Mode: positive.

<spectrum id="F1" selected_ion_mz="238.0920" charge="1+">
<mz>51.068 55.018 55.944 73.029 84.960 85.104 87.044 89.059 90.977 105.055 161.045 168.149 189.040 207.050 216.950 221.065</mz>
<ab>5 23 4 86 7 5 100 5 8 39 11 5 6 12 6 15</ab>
<assignment>"" "C3H3O+ (C5H13NO6 lost)" "" "C3H5O2+ (C5H11NO5 lost)" "" "" "C4H7O2+ (C4H9NO5 lost)" "C4H9O2+ (C4H7NO5 lost)" "" "C4H9O3+ (C4H7NO4 lost)" "C6H9O5+ (C2H7NO2 lost)" "" "C7H9O6+ (CH7NO lost)" "C7H11O7+ (CH5N lost)" "" "C8H13O7+ (NH3 lost)"</assignment>
</spectrum>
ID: Ion formula C8H16NO7+; adduct and structure open. RT = 89 s

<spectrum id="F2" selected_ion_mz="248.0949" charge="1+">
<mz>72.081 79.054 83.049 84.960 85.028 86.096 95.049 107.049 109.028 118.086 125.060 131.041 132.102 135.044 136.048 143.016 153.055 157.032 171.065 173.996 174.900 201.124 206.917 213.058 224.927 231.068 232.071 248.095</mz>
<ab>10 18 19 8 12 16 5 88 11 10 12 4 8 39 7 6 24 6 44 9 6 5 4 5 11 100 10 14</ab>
<assignment>"" "C6H7+ (C4H11NO4S lost)" "C5H7O+ (C5H11NO3S lost)" "" "C4H5O2+ (C6H13NO2S lost)" "" "C6H7O+ (C4H11NO3S lost)" "C7H7O+ (C3H11NO3S lost)" "C6H5O2+ (C4H13NO2S lost)" "" "C7H9O2+ (C3H9NO2S lost)" "" "" "C8H7O2+ (C2H11NO2S lost)" "" "C6H7O2S+ (C4H11NO2 lost)" "C8H9O3+ (C2H9NOS lost)" "C7H9O2S+ (C3H9NO2 lost)" "C8H11O4+ (C2H7NS lost)" "" "" "" "" "C10H13O3S+ (H2O + NH3 lost)" "" "C10H15O4S+ (NH3 lost)" "" "precursor"</assignment>
</spectrum>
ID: Ion formula C10H18NO4S+; adduct and structure open. RT = 50 s

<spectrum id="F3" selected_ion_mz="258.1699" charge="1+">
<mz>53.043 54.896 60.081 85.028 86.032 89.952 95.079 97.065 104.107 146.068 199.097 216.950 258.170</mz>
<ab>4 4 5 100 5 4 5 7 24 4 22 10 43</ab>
<assignment>"" "" "C3H10N+ (C10H14O4 lost)" "C4H5O2+ (C9H19NO2 lost)" "" "" "" "C6H9O+ (C7H15NO3 lost)" "C5H14NO+ (C8H10O3 lost)" "" "C10H15O4+ (C3H9N lost)" "" "precursor"</assignment>
</spectrum>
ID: CAR 6:1, C13H23NO4, [M+H]+; acylcarnitine by its class-specific fragments. Double-bond position and branching are not determined. RT = 133 s

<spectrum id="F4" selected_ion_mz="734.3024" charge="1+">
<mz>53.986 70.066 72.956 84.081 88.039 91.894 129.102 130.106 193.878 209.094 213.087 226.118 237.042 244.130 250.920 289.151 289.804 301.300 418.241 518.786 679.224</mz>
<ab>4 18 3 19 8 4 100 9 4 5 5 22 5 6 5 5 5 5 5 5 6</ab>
<assignment>"" "C4H8N+" "" "C5H10N+" "C3H6NO2+" "" "C6H13N2O+" "" "" "" "C9H13N2O4+" "C10H16N3O3+" "C8H13O6S+" "" "" "C11H21N4O5+" "" "" "" "" ""</assignment>
</spectrum>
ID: C29H48N7O13S+; most likely C29H47N7O13S as [M+H]+. No structure assigned. Likely class: Polypeptides. RT = 107 s.
Structure candidates for C29H47N7O13S [M+H]+, most likely first: 10% CSCCC(NC(=O)C(CC(=O)O)NC(=O)C1CCCN1C(=O)C(CCC(=O)O)NC(=O)C(CCCCN)NC(=O)C(N)CC(=O)O)C(=O)O (in silico) | 4% CSCCC(NC(=O)C(CC(=O)O)NC(=O)C1CCCN1C(=O)C(CCC(=O)O)NC(=O)C(CC(=O)O)NC(=O)C(N)CCCCN)C(=O)O (in silico) | 86% other

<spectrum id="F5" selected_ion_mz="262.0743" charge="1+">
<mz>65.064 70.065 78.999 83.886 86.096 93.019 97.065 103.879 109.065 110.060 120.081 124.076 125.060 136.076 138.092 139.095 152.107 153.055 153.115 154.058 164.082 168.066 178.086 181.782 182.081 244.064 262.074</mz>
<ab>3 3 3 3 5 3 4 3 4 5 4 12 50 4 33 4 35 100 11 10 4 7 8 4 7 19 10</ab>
<assignment>"" "" "" "" "C5H12N+ (C5H4O5S lost)" "" "" "" "C7H9O+ (C3H7NO4S lost)" "C6H8NO+ (C4H8O4S lost)" "" "C7H10NO+ (C3H6O4S lost)" "C7H9O2+ (C3H7NO3S lost)" "C8H10NO+ (C2H6O4S lost)" "C8H12NO+ (C2H4O4S lost)" "" "C9H14NO+ (CH2O4S lost)" "C8H9O3+ (C2H7NO2S lost)" "" "" "" "C8H10NO3+ (C2H6O2S lost)" "C10H12NO2+ (H4O3S lost)" "" "C9H12NO3+ (CH4O2S lost)" "C10H14NO4S+ (H2O lost)" "precursor"</assignment>
</spectrum>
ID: C10H16NO5S+; most likely C10H15NO5S as [M+H]+. No structure assigned. RT = 104 s

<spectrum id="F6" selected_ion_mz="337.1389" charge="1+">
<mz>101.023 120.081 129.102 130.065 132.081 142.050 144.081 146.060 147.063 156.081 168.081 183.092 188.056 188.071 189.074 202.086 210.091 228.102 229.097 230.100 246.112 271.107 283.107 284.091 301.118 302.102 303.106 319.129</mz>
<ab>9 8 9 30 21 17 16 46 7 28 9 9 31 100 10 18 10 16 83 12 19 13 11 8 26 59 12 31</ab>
<assignment>"C4H5O3+" "C8H10N+" "C6H13N2O+" "C9H8N+" "C9H10N+" "C6H8NO3+ (C10H13NO3 lost)" "C10H10N+ (C6H11NO6 lost)" "C9H8NO+ (C7H13NO5 lost)" "" "C11H10N+ (C5H11NO6 lost)" "C12H10N+ (C4H11NO6 lost)" "C12H11N2+ (C4H10O6 lost)" "C7H10NO5+ (C9H11NO lost)" "C11H10NO2+ (C5H11NO4 lost)" "" "C12H12NO2+ (C4H9NO4 lost)" "C14H12NO+ (C2H9NO5 lost)" "C14H14NO2+ (C2H7NO4 lost)" "C13H13N2O2+ (C3H8O4 lost)" "" "C14H16NO3+ (C2H5NO3 lost)" "C15H15N2O3+ (CH6O3 lost)" "C16H15N2O3+ (3 H2O lost)" "C16H14NO4+ (2 H2O + NH3 lost)" "C16H17N2O4+ (2 H2O lost)" "C16H16NO5+ (H2O + NH3 lost)" "" "C16H19N2O5+ (H2O lost)"</assignment>
</spectrum>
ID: C16H21N2O6+; most likely C16H20N2O6 as [M+H]+. No structure assigned. RT = 65 s.
Structure candidates for C16H20N2O6 [M+H]+, most likely first: 8% NC(Cc1cn(C2OCC(O)C(O)C2O)c2ccccc12)C(=O)O | 8% NC(Cc1c(C2OCC(O)C(O)C2O)[nH]c2ccccc12)C(=O)O | 5% NC(Cc1cn(C2OC(CO)C(O)C2O)c2ccccc12)C(=O)O (in silico) | 5% O=C(O)C1Cc2c([nH]c3ccccc23)C(C(O)C(O)C(O)CO)N1 | 74% other

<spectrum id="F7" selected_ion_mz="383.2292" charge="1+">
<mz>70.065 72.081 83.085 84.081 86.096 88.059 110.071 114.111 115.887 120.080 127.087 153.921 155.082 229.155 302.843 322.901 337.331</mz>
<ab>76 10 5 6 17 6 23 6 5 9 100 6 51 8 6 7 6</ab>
<assignment>"C4H8N+" "C4H10N+" "C6H11+" "C5H10N+" "C5H12N+" "" "C5H8N3+" "" "" "C8H10N+" "C6H11N2O+" "" "C7H11N2O2+" "C11H21N2O3+ (C7H10N2O2 lost)" "" "" ""</assignment>
</spectrum>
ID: C18H31N4O5+; most likely C18H30N4O5 as [M+H]+. No structure assigned. Likely class: Polypeptides. RT = 129 s.
Structure candidates for C18H30N4O5 [M+H]+, most likely first: 10% CC(C)CC(NC(=O)C1CCCN1C(=O)C1CCCN1C(=O)CN)C(=O)O (in silico) | 6% CCC(C)C(NC(=O)C1CCCN1C(=O)C1CCCN1C(=O)CN)C(=O)O (in silico) | 84% other

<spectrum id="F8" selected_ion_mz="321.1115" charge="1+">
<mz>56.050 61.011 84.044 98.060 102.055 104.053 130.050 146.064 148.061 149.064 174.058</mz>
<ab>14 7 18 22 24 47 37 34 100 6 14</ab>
<assignment>"C3H6N+" "C2H5S+" "C4H6NO+" "C5H8NO+" "C4H8NO2+" "C4H10NS+" "C5H8NO3+ (C7H13NO3S lost)" "C6H12NOS+ (C6H9NO5 lost)" "C5H10NO4+ (C7H11NO2S lost)" "" "C7H12NO2S+ (C5H9NO4 lost)"</assignment>
</spectrum>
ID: C12H21N2O6S+; most likely C12H20N2O6S as [M+H]+. No structure assigned. Likely class: Carboxylic acids and derivatives. RT = 67 s.
Structure candidates for C12H20N2O6S [M+H]+, most likely first: 23% CSCCC(NC(C)=O)C(=O)NC(CCC(=O)O)C(=O)O (in silico) | 77% other

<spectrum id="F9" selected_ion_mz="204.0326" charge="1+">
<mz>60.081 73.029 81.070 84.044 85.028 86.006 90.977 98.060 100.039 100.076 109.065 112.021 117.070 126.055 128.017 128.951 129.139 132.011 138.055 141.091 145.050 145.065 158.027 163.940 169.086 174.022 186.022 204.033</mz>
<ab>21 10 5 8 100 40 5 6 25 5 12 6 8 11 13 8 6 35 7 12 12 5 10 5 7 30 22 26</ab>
<assignment>"" "C3H5O2+ (C4H5NO2S lost)" "C6H9+ (CHNO4S lost)" "C4H6NO+ (C3H4O3S lost)" "C4H5O2+ (C3H5NO2S lost)" "C3H4NS+ (C4H6O4 lost)" "" "C5H8NO+ (C2H2O3S lost)" "C4H6NO2+ (C3H4O2S lost)" "C5H10NO+ (C2O3S lost)" "C7H9O+ (HNO3S lost)" "C5H6NS+ (C2H4O4 lost)" "" "C6H8NO2+ (CH2O2S lost)" "C5H6NOS+ (C2H4O3 lost)" "" "" "C4H6NO2S+ (C3H4O2 lost)" "C7H8NO2+ (H2O2S lost)" "" "C6H9O4+ (CHNS lost)" "" "C6H8NO2S+ (CH2O2 lost)" "" "" "C6H8NO3S+ (CH2O lost)" "C7H8NO3S+ (H2O lost)" "precursor"</assignment>
</spectrum>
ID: Ion C7H10NO4S+; neutral C7H9NO4S, RDBE 4; structure open. RT = 51 s

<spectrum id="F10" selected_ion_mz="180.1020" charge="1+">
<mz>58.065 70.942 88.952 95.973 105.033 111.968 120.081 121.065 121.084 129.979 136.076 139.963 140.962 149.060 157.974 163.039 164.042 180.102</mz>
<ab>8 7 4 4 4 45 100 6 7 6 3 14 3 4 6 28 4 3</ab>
<assignment>"C3H8N+ (C7H6O2 lost)" "" "" "" "C7H5O+ (C3H9NO lost)" "" "C8H10N+ phenylalanine immonium" "C8H9O+ (C2H5NO lost)" "" "" "" "" "" "" "" "" "" "precursor"</assignment>
</spectrum>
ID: Methyl l-phenylalaninate, COC(=O)C(N)Cc1ccccc1; C10H13NO2, [M+H]+. No standard was run. Likely class: Carboxylic acids and derivatives. RT = 85 s.
Structure candidates for C10H13NO2 [M+H]+, most likely first: 96% Methyl l-phenylalaninate, COC(=O)C(N)Cc1ccccc1 | 4% other

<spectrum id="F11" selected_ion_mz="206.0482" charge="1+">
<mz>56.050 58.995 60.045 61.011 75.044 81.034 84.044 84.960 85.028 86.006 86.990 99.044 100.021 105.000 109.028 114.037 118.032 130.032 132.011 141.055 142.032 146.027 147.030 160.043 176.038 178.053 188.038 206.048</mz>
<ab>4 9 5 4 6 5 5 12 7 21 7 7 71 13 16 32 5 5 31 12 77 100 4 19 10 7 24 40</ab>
<assignment>"" "C2H3S+ (C5H9NO4 lost)" "C2H6NO+ (C5H6O3S lost)" "" "C3H7O2+ (C4H5NO2S lost)" "C5H5O+ (C2H7NO3S lost)" "C4H6NO+ (C3H6O3S lost)" "" "C4H5O2+ (C3H7NO2S lost)" "C3H4NS+ (C4H8O4 lost)" "C3H3OS+ (C4H9NO3 lost)" "C5H7O2+ (C2H5NO2S lost)" "C4H6NS+ (C3H6O4 lost)" "C3H5O2S+ (C4H7NO2 lost)" "C6H5O2+ (CH7NO2S lost)" "C5H8NS+ (C2H4O4 lost)" "C4H8NOS+ (C3H4O3 lost)" "C5H8NOS+ (C2H4O3 lost)" "C4H6NO2S+ (C3H6O2 lost)" "C7H9O3+ (H3NOS lost)" "C6H8NOS+ (CH2O2 + H2O lost)" "C5H8NO2S+ (C2H4O2 lost)" "" "C6H10NO2S+ (CH2O2 lost)" "C6H10NO3S+ (CH2O lost)" "C6H12NO3S+ (CO lost)" "C7H10NO3S+ (H2O lost)" "precursor"</assignment>
</spectrum>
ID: C7H12NO4S+; most likely C7H11NO4S as [M+H]+. No structure assigned. Likely class: Carboxylic acids and derivatives. RT = 49 s.
Structure candidates for C7H11NO4S [M+H]+, most likely first: 9% CC(C(=O)O)C1NC(C(=O)O)CS1 (in silico) | 6% CC(=O)C(O)C1NC(C(=O)O)CS1 (in silico) | 85% other

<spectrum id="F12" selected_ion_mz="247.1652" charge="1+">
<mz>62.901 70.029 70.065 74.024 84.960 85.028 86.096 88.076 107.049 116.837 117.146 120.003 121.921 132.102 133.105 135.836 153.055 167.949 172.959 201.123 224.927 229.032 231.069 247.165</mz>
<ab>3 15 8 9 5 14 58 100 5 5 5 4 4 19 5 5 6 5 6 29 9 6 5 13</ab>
<assignment>"" "C3H4NO+ (C8H19NO3 lost)" "C4H8N+ (C7H15NO4 lost)" "C2H4NO2+ (C9H19NO2 lost)" "" "C4H5O2+ (C7H18N2O2 lost)" "C5H12N+ (C6H11NO4 lost)" "C4H10NO+ (C7H13NO3 lost)" "C7H7O+ (C4H16N2O3 lost)" "" "" "" "" "C6H14NO2+ (C5H9NO2 lost)" "" "" "" "" "" "C9H17N2O3+ (C2H6O lost)" "" "" "" "precursor"</assignment>
</spectrum>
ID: C11H23N2O4+; most likely C11H22N2O4 as [M+H]+. No structure assigned. Likely class: Carboxylic acids and derivatives. RT = 54 s

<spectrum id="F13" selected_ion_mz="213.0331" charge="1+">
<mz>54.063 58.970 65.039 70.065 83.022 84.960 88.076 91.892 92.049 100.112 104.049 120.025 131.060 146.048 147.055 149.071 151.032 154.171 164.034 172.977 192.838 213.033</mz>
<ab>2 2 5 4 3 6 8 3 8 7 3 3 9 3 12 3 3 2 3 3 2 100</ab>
<assignment>"" "" "C5H5+ (C3H4N2O3S lost)" "" "" "" "" "" "C6H6N+ (C2H3NO3S lost)" "" "C7H6N+ (CH3NO3S lost)" "" "C8H7N2+ (H2O3S lost)" "C8H6N2O+•" "C8H7N2O+ (H2O2S lost)" "C8H9N2O+ (O2S lost)" "C7H7N2S+ (CH2O3 lost)" "" "C8H6NO3+ (H3NS lost)" "" "" "precursor"</assignment>
</spectrum>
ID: C8H9N2O3S+; most likely C8H8N2O3S as [M+H]+. No structure assigned. RT = 127 s.
Structure candidates for C8H8N2O3S [M+H]+, most likely first: 27% 1-methylbenzimidazole-2-sulfonic acid, Cn1c(S(=O)(=O)O)nc2ccccc21 | 12% 6-methyl-1H-benzimidazole-2-sulfonic acid, Cc1ccc2nc(S(=O)(=O)O)[nH]c2c1 | 61% other

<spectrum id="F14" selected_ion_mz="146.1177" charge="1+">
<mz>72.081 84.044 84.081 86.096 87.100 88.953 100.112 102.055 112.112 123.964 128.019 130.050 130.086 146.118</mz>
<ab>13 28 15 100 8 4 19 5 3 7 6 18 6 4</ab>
<assignment>"C4H10N+ (C3H6O2 lost)" "C4H6NO+ (C3H10O lost)" "C5H10N+ (C2H6O2 lost)" "C5H12N+ (C2H4O2 lost)" "" "" "C6H14N+ (CH2O2 lost)" "C4H8NO2+ (C3H8 lost)" "" "" "" "" "C6H12NO2+ (CH4 lost)" "precursor"</assignment>
</spectrum>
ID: Ion formula C7H16NO2+; adduct and structure open. RT = 50 s

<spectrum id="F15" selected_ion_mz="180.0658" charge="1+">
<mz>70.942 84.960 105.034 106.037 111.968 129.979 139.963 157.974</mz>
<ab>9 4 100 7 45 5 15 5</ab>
<assignment>"" "" "C7H5O+ (C2H5NO2 lost)" "" "" "" "" ""</assignment>
</spectrum>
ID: Ion formula C9H10NO3+; adduct and structure open. Likely class: Benzene and substituted derivatives. RT = 107 s

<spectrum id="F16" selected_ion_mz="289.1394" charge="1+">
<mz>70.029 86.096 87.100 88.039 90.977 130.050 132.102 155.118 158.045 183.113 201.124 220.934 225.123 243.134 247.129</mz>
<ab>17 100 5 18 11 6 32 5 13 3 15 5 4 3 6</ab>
<assignment>"C3H4NO+" "C5H12N+" "" "C3H6NO2+" "" "C5H8NO3+ (C7H13NO3 lost)" "C6H14NO2+ (C6H7NO4 lost)" "C8H15N2O+ (C4H6O5 lost)" "C6H8NO4+ (C6H13NO2 lost)" "" "C9H17N2O3+ (C3H4O3 lost)" "" "C11H17N2O3+ (CH2O2 + H2O lost)" "" "C10H19N2O5+ (C2H2O lost)"</assignment>
</spectrum>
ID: C12H21N2O6+; most likely C12H20N2O6 as [M+H]+. No structure assigned. Likely class: Carboxylic acids and derivatives. RT = 130 s

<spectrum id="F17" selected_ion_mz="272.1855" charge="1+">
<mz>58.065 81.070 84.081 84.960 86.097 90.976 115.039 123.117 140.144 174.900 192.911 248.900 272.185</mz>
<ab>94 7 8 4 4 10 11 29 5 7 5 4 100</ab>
<assignment>"C3H8N+" "C6H9+ (C8H17NO4 lost)" "C5H10N+ (C9H16O4 lost)" "" "C5H12N+ (C9H14O4 lost)" "" "C5H7O3+ (C9H19NO lost)" "C9H15+ (C5H11NO4 lost)" "C9H18N+ (C5H8O4 lost)" "" "" "" "precursor"</assignment>
</spectrum>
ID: C14H26NO4+; most likely C14H25NO4 as [M+H]+. No structure assigned. Likely class: Fatty Acyls. RT = 133 s.
Structure candidates for C14H25NO4 [M+H]+, most likely first: 25% COC(=O)CCC(=O)OC1CC(C)(C)NC(C)(C)C1 | 23% CC1(C)CC(OC(=O)CCCC(=O)O)CC(C)(C)N1 | 4% CC(CC(=O)OC1CC(C)(C)NC(C)(C)C1)C(=O)O | 48% other

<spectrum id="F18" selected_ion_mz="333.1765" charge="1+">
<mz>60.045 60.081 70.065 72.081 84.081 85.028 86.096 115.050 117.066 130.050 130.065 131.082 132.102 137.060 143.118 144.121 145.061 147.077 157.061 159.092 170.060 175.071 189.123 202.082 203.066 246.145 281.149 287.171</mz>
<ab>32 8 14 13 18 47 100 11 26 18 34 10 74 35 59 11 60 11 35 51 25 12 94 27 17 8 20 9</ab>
<assignment>"C2H6NO+" "C3H10N+" "C4H8N+" "C4H10N+" "C5H10N+" "C4H5O2+" "C5H12N+" "C4H7N2O2+" "C4H9N2O2+" "C5H8NO3+" "C9H8N+" "C5H11N2O2+" "C6H14NO2+" "C8H9O2+ (C5H16N4O4 lost)" "C7H15N2O+ (C6H10N2O5 lost)" "" "C5H9N2O3+ (C8H16N2O3 lost)" "C5H11N2O3+ (C8H14N2O3 lost)" "C6H9N2O3+ (C7H16N2O3 lost)" "C10H11N2+ (C3H14N2O6 lost)" "C11H8NO+ (C2H17N3O5 lost)" "C6H11N2O4+ (C7H14N2O2 lost)" "C8H17N2O3+ (C5H8N2O3 lost)" "C7H12N3O4+ (C6H13NO2 lost)" "C7H11N2O5+ (C6H14N2O lost)" "C10H20N3O4+ (C3H5NO2 lost)" "" "C12H23N4O4+ (CH2O2 lost)"</assignment>
</spectrum>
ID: C13H25N4O6+; most likely C13H24N4O6 as [M+H]+. No structure assigned. Likely class: Polypeptides. RT = 44 s.
Structure candidates for C13H24N4O6 [M+H]+, most likely first: 11% Gly-Ser-Gly-Leu, CC(C)CC(NC(=O)CNC(=O)C(CO)NC(=O)CN)C(=O)O | 11% CC(C)CC(NC(=O)CNC(=O)CNC(=O)C(N)CO)C(=O)O (in silico) | 6% CCC(C)C(NC(=O)CNC(=O)CNC(=O)C(N)CO)C(=O)O (in silico) | 72% other

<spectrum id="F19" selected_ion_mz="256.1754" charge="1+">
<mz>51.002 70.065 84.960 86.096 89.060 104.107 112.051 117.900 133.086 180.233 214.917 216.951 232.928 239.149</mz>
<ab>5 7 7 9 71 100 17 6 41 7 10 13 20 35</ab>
<assignment>"" "" "" "" "C4H9O2+ (C6H17NO4 lost)" "" "" "" "C6H13O3+ (C4H13NO3 lost)" "" "" "" "" "C10H23O6+ (NH3 lost)"</assignment>
</spectrum>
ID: Ion formula C10H26NO6+; adduct and structure open. Likely class: Organooxygen compounds. RT = 59 s

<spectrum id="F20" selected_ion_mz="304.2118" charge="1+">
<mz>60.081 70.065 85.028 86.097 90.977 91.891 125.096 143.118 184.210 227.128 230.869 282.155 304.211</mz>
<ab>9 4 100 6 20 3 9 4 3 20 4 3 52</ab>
<assignment>"C3H10N+" "" "C4H5O2+" "C5H12N+" "" "" "C8H13O+ (C7H17NO4 lost)" "" "" "C12H19O4+ (C3H11NO lost)" "" "" "precursor"</assignment>
</spectrum>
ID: [M+H]+ of CAR 8:0;O, C15H29NO5 (rule-based lipid annotation). RT = 132 s

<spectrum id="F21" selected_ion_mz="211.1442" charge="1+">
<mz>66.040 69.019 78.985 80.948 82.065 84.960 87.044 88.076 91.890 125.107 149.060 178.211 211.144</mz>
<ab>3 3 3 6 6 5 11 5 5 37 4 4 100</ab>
<assignment>"" "" "" "" "C5H8N+ (C6H11NO2 lost)" "" "C4H7O2+ (C7H12N2 lost)" "C4H10NO+ (C7H9NO lost)" "" "C7H13N2+ (C4H6O2 lost)" "" "" "precursor"</assignment>
</spectrum>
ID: Ion formula C11H19N2O2+; adduct and structure open. RT = 47 s.
Structure candidates for C11H19N2O2 [M]+, most likely first: 11% 4-(3-butylimidazol-1-ium-1-yl)butanoic acid, CCCCn1cc[n+](CCCC(=O)O)c1 | 89% other

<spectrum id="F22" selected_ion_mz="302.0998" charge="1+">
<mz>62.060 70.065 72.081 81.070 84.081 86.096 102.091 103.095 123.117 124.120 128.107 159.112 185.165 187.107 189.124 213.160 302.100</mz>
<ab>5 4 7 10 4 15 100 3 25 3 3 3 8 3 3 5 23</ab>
<assignment>"C2H8NO+" "C4H8N+" "C4H10N+" "C6H9+" "" "C5H12N+" "C5H12NO+" "" "C9H15+ (C2H6KNO6 lost)" "" "" "" "" "" "" "" "precursor"</assignment>
</spectrum>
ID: C11H21KNO6+; most likely C11H21NO6 as [M+K]+. No structure assigned. Likely class: Organooxygen compounds. This ion alone may not settle the call. RT = 46 s

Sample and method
Sample origin: Mus sp.
Mass spectrometer: Q Exactive
Preparation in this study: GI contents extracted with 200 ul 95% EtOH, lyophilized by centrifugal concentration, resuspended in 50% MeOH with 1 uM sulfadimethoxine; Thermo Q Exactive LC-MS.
Material: small intestine lumen contents
Dataset: Mice GI lumen contents
Accession: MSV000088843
